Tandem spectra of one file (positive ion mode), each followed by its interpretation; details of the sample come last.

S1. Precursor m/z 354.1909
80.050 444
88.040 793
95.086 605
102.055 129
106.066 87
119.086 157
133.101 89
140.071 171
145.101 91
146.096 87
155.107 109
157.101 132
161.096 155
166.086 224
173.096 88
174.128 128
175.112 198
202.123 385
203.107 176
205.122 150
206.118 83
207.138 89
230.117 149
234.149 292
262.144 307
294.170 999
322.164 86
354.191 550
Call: Fragments: 294.170 C16H24NO4+, 262.144 C15H20NO3+, 202.123 C13H16NO+, 95.086 C7H11+, 88.040 C3H6NO2+, 80.050 C5H6N+. Likely formula C18H27NO6 ([M+H]+, ion C18H28NO6+). Estimated probability 0.97. Eluted at 257 s.
Chance of each structure for C18H27NO6 [M+H]+: COC(=O)CC1C(C(C)=CC=CC(C)C(=O)OC)CNC1C(=O)OC (in silico): 14%; other: 86%

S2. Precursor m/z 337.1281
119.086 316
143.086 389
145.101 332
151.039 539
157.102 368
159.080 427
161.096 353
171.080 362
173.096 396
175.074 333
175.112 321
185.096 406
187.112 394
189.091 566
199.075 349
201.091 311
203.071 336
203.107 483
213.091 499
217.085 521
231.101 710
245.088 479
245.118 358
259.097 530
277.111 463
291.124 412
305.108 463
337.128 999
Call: Peaks explained: 259.097 C15H15O4+, 231.101 C14H15O3+, 189.091 C12H13O2+, 151.039 C8H7O3+. The ion is C17H21O7+. Estimated probability 0.99. Eluted at 258 s.

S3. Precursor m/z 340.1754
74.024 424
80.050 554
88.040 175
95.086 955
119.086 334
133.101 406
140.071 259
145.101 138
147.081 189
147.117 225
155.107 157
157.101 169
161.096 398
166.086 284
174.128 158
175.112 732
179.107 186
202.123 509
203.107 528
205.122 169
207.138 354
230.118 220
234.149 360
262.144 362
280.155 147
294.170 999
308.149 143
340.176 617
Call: Fragment formulas: 294.170 C16H24NO4+, 203.107 C13H15O2+, 202.123 C13H16NO+, 175.112 C12H15O+, 95.086 C7H11+, 80.050 C5H6N+. Likely formula C17H25NO6 ([M+H]+, ion C17H26NO6+). Estimated probability 0.81. Eluted at 259 s.

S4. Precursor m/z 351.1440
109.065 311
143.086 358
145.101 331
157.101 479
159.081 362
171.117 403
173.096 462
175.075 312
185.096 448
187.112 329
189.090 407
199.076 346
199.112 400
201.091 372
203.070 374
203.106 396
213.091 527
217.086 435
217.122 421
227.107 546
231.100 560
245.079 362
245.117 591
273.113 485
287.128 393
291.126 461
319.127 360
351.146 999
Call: Peaks explained: 245.117 C15H17O3+, 227.107 C15H15O2+. Likely formula C18H22O7 ([M+H]+, ion C18H23O7+). Estimated probability 0.93. Eluted at 266 s.

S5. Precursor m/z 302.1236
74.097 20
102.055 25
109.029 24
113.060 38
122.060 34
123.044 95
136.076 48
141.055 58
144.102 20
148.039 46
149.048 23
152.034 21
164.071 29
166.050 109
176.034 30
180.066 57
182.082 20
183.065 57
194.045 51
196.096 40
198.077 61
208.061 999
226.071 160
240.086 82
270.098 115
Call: Main product ions: 270.098 C12H16NO6+, 226.071 C10H12NO5+, 208.061 C10H10NO4+. The ion is C13H20NO7+. Estimated probability 0.97. Eluted at 267 s.

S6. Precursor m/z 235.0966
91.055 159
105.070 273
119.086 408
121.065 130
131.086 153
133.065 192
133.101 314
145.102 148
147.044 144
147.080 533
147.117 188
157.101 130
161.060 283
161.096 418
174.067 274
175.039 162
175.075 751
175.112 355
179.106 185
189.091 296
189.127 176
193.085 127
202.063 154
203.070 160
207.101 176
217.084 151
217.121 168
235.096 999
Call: Assigned ions: 189.091 C12H13O2+, 175.075 C11H11O2+, 161.096 C11H13O+, 147.080 C10H11O+, 133.101 C10H13+, 119.086 C9H11+. The ion is C13H15O4+. Estimated probability 0.99. Eluted at 271 s.

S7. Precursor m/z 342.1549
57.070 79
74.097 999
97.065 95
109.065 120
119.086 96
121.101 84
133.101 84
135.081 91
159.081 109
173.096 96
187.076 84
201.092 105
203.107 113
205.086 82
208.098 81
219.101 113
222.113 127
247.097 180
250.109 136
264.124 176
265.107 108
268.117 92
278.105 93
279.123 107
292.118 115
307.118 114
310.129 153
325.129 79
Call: Main product ions: 310.129 C15H20NO6+, 264.124 C14H18NO4+, 247.097 C14H15O4+. The ion is C16H24NO7+. Estimated probability 0.99. Eluted at 276 s.

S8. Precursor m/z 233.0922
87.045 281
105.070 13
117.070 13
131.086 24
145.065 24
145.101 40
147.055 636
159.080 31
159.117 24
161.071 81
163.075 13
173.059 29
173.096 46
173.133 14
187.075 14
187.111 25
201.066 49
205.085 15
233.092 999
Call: Likely formula C12H12N2O3 ([M+H]+, ion C12H13N2O3+). Estimated probability 0.96. Eluted at 277 s.
Chance of each structure for C12H12N2O3 [M+H]+: methyl 3-(4-oxoquinazolin-3-yl)propanoate, COC(=O)CCn1cnc2ccccc2c1=O: 23%; other: 77%

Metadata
Source given for the study: environmental samples
MS platform: Q Exactive HF
Preparation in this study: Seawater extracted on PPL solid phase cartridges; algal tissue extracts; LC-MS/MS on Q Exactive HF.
This injection: setting: kelp forest site 1; material: seawater dissolved organic matter; water position: Mid_water; extract: PPL solid phase extraction
Project: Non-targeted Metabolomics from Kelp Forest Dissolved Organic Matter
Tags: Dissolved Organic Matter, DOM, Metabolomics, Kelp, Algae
